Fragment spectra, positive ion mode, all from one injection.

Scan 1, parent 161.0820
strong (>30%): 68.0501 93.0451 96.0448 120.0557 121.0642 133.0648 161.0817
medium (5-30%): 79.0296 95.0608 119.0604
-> Composition C8H9N4+; not identified further. (p = 1.00). RT 0.5 min.
Assigned peaks: m/z 161.0817 C8H9N4+ precursor; m/z 121.0642 C6H7N3+•; m/z 120.0557 C6H6N3+ (C2H3N lost); m/z 119.0604 C7H7N2+ (CH2N2 lost); m/z 95.0608 C5H7N2+ (C3H2N2 lost); m/z 93.0451 C5H5N2+ (C3H4N2 lost); m/z 79.0296 C4H3N2+ (C4H6N2 lost); m/z 68.0501 C4H6N+ (C4H3N3 lost)

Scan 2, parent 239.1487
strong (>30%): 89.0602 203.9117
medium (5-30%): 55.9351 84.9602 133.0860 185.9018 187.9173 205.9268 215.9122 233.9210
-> Ion C10H23O6+, likely [M+H]+ of C10H22O6; structure open. (p = 0.95). RT 0.9 min.
Chance of each structure for C10H22O6 [M+H]+: pentaethylene glycol, OCCOCCOCCOCCOCCO: 0.31; not listed: 0.69
Assigned peaks: m/z 89.0602 C4H9O2+

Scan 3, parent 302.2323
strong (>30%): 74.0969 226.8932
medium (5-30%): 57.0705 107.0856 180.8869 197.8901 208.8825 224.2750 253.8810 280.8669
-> Composition C16H32NO4+; not identified further. (p = 0.95). RT 1.7 min.
Assigned peaks: m/z 107.0856 C8H11+; m/z 74.0969 C4H12N+; m/z 57.0705 C4H9+

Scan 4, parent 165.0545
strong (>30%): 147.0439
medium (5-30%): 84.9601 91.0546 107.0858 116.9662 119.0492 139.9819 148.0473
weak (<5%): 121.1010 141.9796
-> Composition C9H9O3+; not identified further. (p = 1.00). RT 2.5 min.
Assigned peaks: m/z 147.0439 C9H7O2+ (H2O lost); m/z 119.0492 C8H7O+ (CH2O2 lost); m/z 91.0546 C7H7+ (C2H2O3 lost)

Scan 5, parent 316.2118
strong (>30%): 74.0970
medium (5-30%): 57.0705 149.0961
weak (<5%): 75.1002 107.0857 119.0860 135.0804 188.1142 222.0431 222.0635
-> Composition C16H30NO5+; not identified further. (p = 0.99). RT 2.7 min.
Assigned peaks: m/z 135.0804 C9H11O+; m/z 119.0860 C9H11+; m/z 107.0857 C8H11+; m/z 74.0970 C4H12N+; m/z 57.0705 C4H9+

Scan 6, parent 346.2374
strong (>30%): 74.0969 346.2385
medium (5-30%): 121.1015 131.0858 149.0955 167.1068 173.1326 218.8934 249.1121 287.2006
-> Composition C21H32NO3+; not identified further. (p = 0.99). RT 2.7 min.
Assigned peaks: m/z 346.2385 C21H32NO3+ precursor; m/z 287.2006 C19H27O2+ (C2H5NO lost); m/z 167.1068 C10H15O2+; m/z 74.0969 C4H12N+

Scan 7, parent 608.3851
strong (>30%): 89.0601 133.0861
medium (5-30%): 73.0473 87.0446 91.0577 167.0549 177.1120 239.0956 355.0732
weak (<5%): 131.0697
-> Best structure, with high confidence: HO-PEG13-OH, OCCOCCOCCOCCOCCOCCOCCOCCOCCOCCOCCOCCOCCO (C26H54O14, [M+NH4]+). Class: Organooxygen compounds. (p = 0.95). RT 2.9 min.
Chance of each structure for C26H54O14 [M+NH4]+: HO-PEG13-OH, OCCOCCOCCOCCOCCOCCOCCOCCOCCOCCOCCOCCOCCO: 0.95; not listed: 0.05
Assigned peaks: m/z 177.1120 C8H17O4+ (*CCOCCOCCOCCO); m/z 167.0549 C5H11O6+; m/z 131.0697 C6H11O3+; m/z 89.0601 C4H9O2+ (*CCOCCO); m/z 87.0446 C4H7O2+

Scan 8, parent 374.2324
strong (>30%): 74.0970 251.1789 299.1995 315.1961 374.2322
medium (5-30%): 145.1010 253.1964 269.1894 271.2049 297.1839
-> Composition C22H32NO4+; not identified further. (p = 0.92). RT 3.0 min.
Assigned peaks: m/z 374.2322 C22H32NO4+ precursor; m/z 315.1961 C20H27O3+ (C2H5NO lost); m/z 271.2049 C19H27O+; m/z 269.1894 C19H25O+; m/z 251.1789 C19H23+; m/z 74.0970 C4H12N+

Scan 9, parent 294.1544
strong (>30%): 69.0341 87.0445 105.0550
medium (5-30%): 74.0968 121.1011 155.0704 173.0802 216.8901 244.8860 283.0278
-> Composition C12H24NO7+; not identified further. (p = 1.00). RT 3.1 min.
Assigned peaks: m/z 173.0802 C8H13O4+; m/z 155.0704 C8H11O3+; m/z 105.0550 C4H9O3+; m/z 87.0445 C4H7O2+; m/z 69.0341 C4H5O+

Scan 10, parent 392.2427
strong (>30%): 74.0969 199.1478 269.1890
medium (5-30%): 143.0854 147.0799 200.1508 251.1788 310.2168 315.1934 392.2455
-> Composition C22H34NO5+; not identified further. (p = 0.99). RT 3.1 min.
Assigned peaks: m/z 392.2455 C22H34NO5+ precursor; m/z 310.2168 C21H28NO+ (CH6O4 lost); m/z 251.1788 C19H23+; m/z 199.1478 C15H19+; m/z 147.0799 C10H11O+; m/z 143.0854 C11H11+; m/z 74.0969 C4H12N+

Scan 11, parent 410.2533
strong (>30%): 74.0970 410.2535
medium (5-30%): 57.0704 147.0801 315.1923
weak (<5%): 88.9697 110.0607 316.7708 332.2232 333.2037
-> Composition C22H36NO6+; not identified further. (p = 0.99). RT 3.2 min.
Assigned peaks: m/z 410.2535 C22H36NO6+ precursor; m/z 147.0801 C10H11O+; m/z 74.0970 C4H12N+; m/z 57.0704 C4H9+

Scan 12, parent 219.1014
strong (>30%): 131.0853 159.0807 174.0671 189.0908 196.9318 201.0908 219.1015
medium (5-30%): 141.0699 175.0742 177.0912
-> Composition C13H15O3+; not identified further. (p = 1.00). RT 3.2 min.
Assigned peaks: m/z 219.1015 C13H15O3+ precursor; m/z 201.0908 C13H13O2+ (H2O lost); m/z 189.0908 C12H13O2+ (CH2O lost); m/z 177.0912 C11H13O2+ (C2H2O lost); m/z 174.0671 C11H10O2+•; m/z 159.0807 C11H11O+ (C2H4O2 lost); m/z 141.0699 C11H9+ (C2H6O3 lost)

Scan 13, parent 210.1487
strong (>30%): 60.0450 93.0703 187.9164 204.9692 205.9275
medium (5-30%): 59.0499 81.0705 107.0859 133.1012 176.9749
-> Composition C12H20NO2+; not identified further. (p = 1.00). RT 3.3 min.
Assigned peaks: m/z 107.0859 C8H11+; m/z 93.0703 C7H9+; m/z 81.0705 C6H9+; m/z 60.0450 C2H6NO+; m/z 59.0499 C3H7O+

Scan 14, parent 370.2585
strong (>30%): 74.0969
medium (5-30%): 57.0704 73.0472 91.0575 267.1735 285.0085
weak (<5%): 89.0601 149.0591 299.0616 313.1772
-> Composition C20H36NO5+; not identified further. (p = 0.96). RT 3.3 min.
Assigned peaks: m/z 57.0704 C4H9+

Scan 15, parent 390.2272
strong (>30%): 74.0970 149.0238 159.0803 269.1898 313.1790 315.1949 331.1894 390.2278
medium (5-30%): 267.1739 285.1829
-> Composition C22H32NO5+; not identified further. (p = 0.95). RT 3.3 min.
Assigned peaks: m/z 390.2278 C22H32NO5+ precursor; m/z 315.1949 C20H27O3+ (C2H5NO2 lost); m/z 313.1790 C20H25O3+ (C2H7NO2 lost); m/z 269.1898 C19H25O+; m/z 267.1739 C19H23O+; m/z 159.0803 C11H11O+; m/z 149.0238 C8H5O3+

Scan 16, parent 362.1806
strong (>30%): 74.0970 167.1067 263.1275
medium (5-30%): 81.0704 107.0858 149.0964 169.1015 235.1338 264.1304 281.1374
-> Composition C16H28NO8+; not identified further. (p = 0.95). RT 3.3 min.
Assigned peaks: m/z 263.1275 C15H19O4+ (CH9NO4 lost); m/z 235.1338 C14H19O3+; m/z 169.1015 C13H13+; m/z 167.1067 C10H15O2+; m/z 107.0858 C8H11+; m/z 81.0704 C6H9+

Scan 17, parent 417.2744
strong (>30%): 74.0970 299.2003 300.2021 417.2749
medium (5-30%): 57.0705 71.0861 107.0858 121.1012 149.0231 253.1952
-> Composition C24H37N2O4+; not identified further. This ion alone may not settle the call. (p = 0.94). RT 3.4 min.
Assigned peaks: m/z 417.2749 C24H37N2O4+ precursor; m/z 299.2003 C20H27O2+; m/z 253.1952 C19H25+; m/z 149.0231 C8H5O3+; m/z 107.0858 C8H11+; m/z 74.0970 C4H12N+; m/z 71.0861 C5H11+; m/z 57.0705 C4H9+

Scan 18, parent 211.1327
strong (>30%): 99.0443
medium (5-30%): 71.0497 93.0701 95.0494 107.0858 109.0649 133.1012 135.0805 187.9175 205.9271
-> Ion C12H19O3+, likely [M+H]+ of C12H18O3; structure open. (p = 0.92). RT 3.4 min.
Assigned peaks: m/z 135.0805 C9H11O+ (C3H8O2 lost); m/z 109.0649 C7H9O+; m/z 107.0858 C8H11+; m/z 99.0443 C5H7O2+; m/z 95.0494 C6H7O+; m/z 93.0701 C7H9+; m/z 71.0497 C4H7O+

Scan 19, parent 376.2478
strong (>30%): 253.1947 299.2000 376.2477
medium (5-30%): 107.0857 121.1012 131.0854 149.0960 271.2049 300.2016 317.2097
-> Composition C22H34NO4+; not identified further. Class: Prenol lipids. (p = 1.00). RT 3.4 min.
Assigned peaks: m/z 376.2477 C22H34NO4+ precursor; m/z 299.2000 C20H27O2+ (C2H7NO2 lost); m/z 271.2049 C19H27O+; m/z 253.1947 C19H25+; m/z 107.0857 C8H11+

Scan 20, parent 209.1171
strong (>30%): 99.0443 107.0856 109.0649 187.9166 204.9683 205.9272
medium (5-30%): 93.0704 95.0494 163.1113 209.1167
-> Composition C12H17O3+; not identified further. (p = 0.98). RT 3.5 min.
Assigned peaks: m/z 209.1167 C12H17O3+ precursor; m/z 163.1113 C11H15O+ (CH2O2 lost); m/z 109.0649 C7H9O+; m/z 107.0856 C8H11+; m/z 99.0443 C5H7O2+; m/z 95.0494 C6H7O+; m/z 93.0704 C7H9+

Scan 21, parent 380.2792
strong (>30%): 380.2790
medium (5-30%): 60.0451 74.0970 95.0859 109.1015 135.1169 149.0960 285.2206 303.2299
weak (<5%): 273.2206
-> Composition C22H38NO4+; not identified further. Class: Prenol lipids. (p = 1.00). RT 3.5 min.
Assigned peaks: m/z 380.2790 C22H38NO4+ precursor; m/z 285.2206 C20H29O+ (C2H9NO3 lost); m/z 273.2206 C19H29O+; m/z 109.1015 C8H13+; m/z 95.0859 C7H11+; m/z 74.0970 C4H12N+; m/z 60.0451 C2H6NO+

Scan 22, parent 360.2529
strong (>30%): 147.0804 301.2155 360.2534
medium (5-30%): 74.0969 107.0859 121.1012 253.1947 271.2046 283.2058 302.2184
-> Composition C22H34NO3+; not identified further. Class: Prenol lipids. (p = 1.00). RT 3.5 min.
Assigned peaks: m/z 360.2534 C22H34NO3+ precursor; m/z 301.2155 C20H29O2+ (C2H5NO lost); m/z 283.2058 C20H27O+ (C2H7NO2 lost); m/z 253.1947 C19H25+; m/z 147.0804 C10H11O+; m/z 107.0859 C8H11+; m/z 74.0969 C4H12N+

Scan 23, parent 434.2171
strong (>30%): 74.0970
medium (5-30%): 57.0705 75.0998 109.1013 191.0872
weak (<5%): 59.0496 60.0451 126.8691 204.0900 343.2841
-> No confident match or formula. RT 3.6 min.

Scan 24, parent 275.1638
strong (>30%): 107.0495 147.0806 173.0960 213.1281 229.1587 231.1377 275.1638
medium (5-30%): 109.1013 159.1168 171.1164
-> Composition C17H23O3+; not identified further. (p = 1.00). RT 3.7 min.
Chance of each structure for C17H22O3 [M+H]+: Podocarpic acid, CC1(C(=O)O)CCCC2(C)c3cc(O)ccc3CCC12: 0.33; C=C1CCCC2(C)Cc3occ(C)c3C(OC(C)=O)C12: 0.04; not listed: 0.63
Assigned peaks: m/z 275.1638 C17H23O3+ precursor; m/z 231.1377 C15H19O2+ (C2H4O lost); m/z 229.1587 C16H21O+ (CH2O2 lost); m/z 213.1281 C15H17O+ (C2H6O2 lost); m/z 173.0960 C12H13O+; m/z 147.0806 C10H11O+; m/z 109.1013 C8H13+; m/z 107.0495 C7H7O+

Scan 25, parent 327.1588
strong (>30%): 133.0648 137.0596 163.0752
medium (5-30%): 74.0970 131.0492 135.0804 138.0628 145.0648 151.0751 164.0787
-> Composition C20H23O4+; not identified further. (p = 1.00). RT 3.7 min.
Chance of each structure: Secoisolariciresinol, COc1cc(CC(CO)C(CO)Cc2ccc(O)c(OC)c2)ccc1O as [M+H-2H2O]+: 0.30; COc1ccc2c(c1)CC(C1COc3ccc(OC)cc3C1)CO2 as [M+H]+: 0.03; not listed: 0.67
Assigned peaks: m/z 163.0752 C10H11O2+; m/z 151.0751 C9H11O2+; m/z 145.0648 C10H9O+; m/z 137.0596 C8H9O2+; m/z 135.0804 C9H11O+; m/z 133.0648 C9H9O+; m/z 131.0492 C9H7O+

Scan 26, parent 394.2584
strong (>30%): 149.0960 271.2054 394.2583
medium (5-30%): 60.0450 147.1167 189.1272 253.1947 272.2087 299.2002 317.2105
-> Composition C22H36NO5+; not identified further. Class: Prenol lipids. (p = 1.00). RT 3.8 min.
Assigned peaks: m/z 394.2583 C22H36NO5+ precursor; m/z 317.2105 C20H29O3+ (C2H7NO2 lost); m/z 299.2002 C20H27O2+ (C2H9NO3 lost); m/z 271.2054 C19H27O+; m/z 253.1947 C19H25+; m/z 189.1272 C13H17O+; m/z 60.0450 C2H6NO+

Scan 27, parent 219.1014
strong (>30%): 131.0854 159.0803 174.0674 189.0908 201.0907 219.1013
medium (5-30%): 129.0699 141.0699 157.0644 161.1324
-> Composition C13H15O3+; not identified further. (p = 1.00). RT 3.8 min.
Assigned peaks: m/z 219.1013 C13H15O3+ precursor; m/z 201.0907 C13H13O2+ (H2O lost); m/z 189.0908 C12H13O2+ (CH2O lost); m/z 174.0674 C11H10O2+•; m/z 159.0803 C11H11O+ (C2H4O2 lost); m/z 157.0644 C11H9O+ (C2H6O2 lost); m/z 141.0699 C11H9+ (C2H6O3 lost); m/z 129.0699 C10H9+ (C3H6O3 lost)

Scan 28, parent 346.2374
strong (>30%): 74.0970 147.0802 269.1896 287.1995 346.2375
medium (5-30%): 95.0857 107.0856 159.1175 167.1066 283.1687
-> Composition C21H32NO3+; not identified further. (p = 0.99). RT 3.9 min.
Assigned peaks: m/z 346.2375 C21H32NO3+ precursor; m/z 283.1687 C19H23O2+ (C2H9NO lost); m/z 269.1896 C19H25O+ (C2H7NO2 lost); m/z 167.1066 C10H15O2+; m/z 147.0802 C10H11O+; m/z 107.0856 C8H11+; m/z 95.0857 C7H11+

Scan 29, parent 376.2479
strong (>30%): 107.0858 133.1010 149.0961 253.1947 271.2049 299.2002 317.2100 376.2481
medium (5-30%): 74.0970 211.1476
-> Composition C22H34NO4+; not identified further. Class: Prenol lipids. (p = 1.00). RT 3.9 min.
Assigned peaks: m/z 376.2481 C22H34NO4+ precursor; m/z 299.2002 C20H27O2+ (C2H7NO2 lost); m/z 271.2049 C19H27O+; m/z 253.1947 C19H25+; m/z 211.1476 C16H19+; m/z 107.0858 C8H11+

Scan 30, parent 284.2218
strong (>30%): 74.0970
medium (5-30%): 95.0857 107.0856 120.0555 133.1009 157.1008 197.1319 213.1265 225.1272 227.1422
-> Composition C16H30NO3+; not identified further. (p = 0.99). RT 4.0 min.
Assigned peaks: m/z 107.0856 C8H11+; m/z 95.0857 C7H11+

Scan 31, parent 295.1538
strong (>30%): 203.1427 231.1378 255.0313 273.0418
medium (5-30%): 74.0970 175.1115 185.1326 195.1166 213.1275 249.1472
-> Ion C16H23O5+, likely [M+H]+ of C16H22O5; structure open. (p = 0.97). RT 4.0 min.
Assigned peaks: m/z 231.1378 C15H19O2+ (CH2O2 + H2O lost); m/z 213.1275 C15H17O+ (CH6O4 lost); m/z 203.1427 C14H19O+ (C2H4O4 lost); m/z 195.1166 C15H15+; m/z 185.1326 C14H17+; m/z 175.1115 C12H15O+

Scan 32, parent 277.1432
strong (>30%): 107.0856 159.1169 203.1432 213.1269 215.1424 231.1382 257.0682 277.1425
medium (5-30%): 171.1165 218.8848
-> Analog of parthenolide (C=C1C(=O)OC2C1CCC(C)=CCCC1(C)OC21); mass difference +27.9949, +CO. 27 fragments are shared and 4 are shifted. Formula C16H20O4, [M+H]+. Treat the relationship as a lead only. RT 4.0 min.
Assigned peaks: m/z 277.1425 C16H21O4+ precursor; m/z 231.1382 C15H19O2+ (CH2O2 lost); m/z 215.1424 C15H19O+ (CH2O3 lost); m/z 213.1269 C15H17O+ (CH2O2 + H2O lost); m/z 203.1432 C14H19O+ (C2H2O3 lost); m/z 107.0856 C8H11+

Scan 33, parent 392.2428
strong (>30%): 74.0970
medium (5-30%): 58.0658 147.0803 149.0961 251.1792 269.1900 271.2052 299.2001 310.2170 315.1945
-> Composition C22H34NO5+; not identified further. (p = 1.00). RT 4.0 min.
Assigned peaks: m/z 310.2170 C21H28NO+ (CH6O4 lost); m/z 299.2001 C20H27O2+ (C2H7NO3 lost); m/z 271.2052 C19H27O+; m/z 269.1900 C19H25O+; m/z 251.1792 C19H23+; m/z 147.0803 C10H11O+; m/z 74.0970 C4H12N+; m/z 58.0658 C3H8N+

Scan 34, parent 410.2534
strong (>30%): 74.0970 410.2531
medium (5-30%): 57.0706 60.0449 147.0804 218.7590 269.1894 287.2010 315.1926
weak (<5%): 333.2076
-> Composition C22H36NO6+; not identified further. (p = 0.99). RT 4.0 min.
Assigned peaks: m/z 410.2531 C22H36NO6+ precursor; m/z 287.2010 C19H27O2+; m/z 269.1894 C19H25O+; m/z 147.0804 C10H11O+; m/z 74.0970 C4H12N+; m/z 60.0449 C2H6NO+; m/z 57.0706 C4H9+

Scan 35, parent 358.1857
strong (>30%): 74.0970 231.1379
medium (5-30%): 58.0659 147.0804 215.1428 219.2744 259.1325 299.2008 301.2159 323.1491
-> Composition C17H28NO7+; not identified further. (p = 0.98). RT 4.0 min.
Assigned peaks: m/z 323.1491 C17H23O6+ (H2O + NH3 lost); m/z 259.1325 C16H19O3+ (CH9NO4 lost); m/z 231.1379 C15H19O2+; m/z 215.1428 C15H19O+; m/z 147.0804 C10H11O+

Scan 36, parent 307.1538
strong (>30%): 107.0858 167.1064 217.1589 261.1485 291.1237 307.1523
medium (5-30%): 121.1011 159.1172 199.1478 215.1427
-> Composition C17H23O5+; not identified further. (p = 1.00). RT 4.1 min.
Assigned peaks: m/z 307.1523 C17H23O5+ precursor; m/z 291.1237 C16H19O5+ (CH4 lost); m/z 261.1485 C16H21O3+ (CH2O2 lost); m/z 217.1589 C15H21O+ (C2H2O4 lost); m/z 215.1427 C15H19O+ (C2H4O4 lost); m/z 199.1478 C15H19+; m/z 167.1064 C10H15O2+; m/z 107.0858 C8H11+

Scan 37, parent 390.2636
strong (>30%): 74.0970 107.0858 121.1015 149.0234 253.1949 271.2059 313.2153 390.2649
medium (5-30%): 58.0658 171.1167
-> Composition C23H36NO4+; not identified further. (p = 0.99). RT 4.1 min.
Assigned peaks: m/z 390.2649 C23H36NO4+ precursor; m/z 271.2059 C19H27O+; m/z 253.1949 C19H25+; m/z 149.0234 C8H5O3+; m/z 107.0858 C8H11+; m/z 74.0970 C4H12N+; m/z 58.0658 C3H8N+

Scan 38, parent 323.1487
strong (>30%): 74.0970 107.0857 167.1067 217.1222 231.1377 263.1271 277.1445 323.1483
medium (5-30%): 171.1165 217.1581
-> Ion C17H23O6+, likely [M+H]+ of C17H22O6; structure open. (p = 0.93). RT 4.2 min.
Assigned peaks: m/z 323.1483 C17H23O6+ precursor; m/z 277.1445 C16H21O4+ (CH2O2 lost); m/z 263.1271 C15H19O4+ (C2H4O2 lost); m/z 231.1377 C15H19O2+ (C2H4O4 lost); m/z 217.1581 C15H21O+; m/z 217.1222 C14H17O2+; m/z 167.1067 C10H15O2+; m/z 107.0857 C8H11+

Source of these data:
Source given for the study: environmental samples
Instrument: Q Exactive HF
Study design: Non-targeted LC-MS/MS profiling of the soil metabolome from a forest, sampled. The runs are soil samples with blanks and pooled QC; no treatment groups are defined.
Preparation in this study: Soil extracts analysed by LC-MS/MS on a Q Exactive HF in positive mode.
Material: forest soil
Method: positive mode LC-MS/MS, Q Exactive HF
Setting: forest
Study: Tuebingen Forest Soil Meta-Metabolome
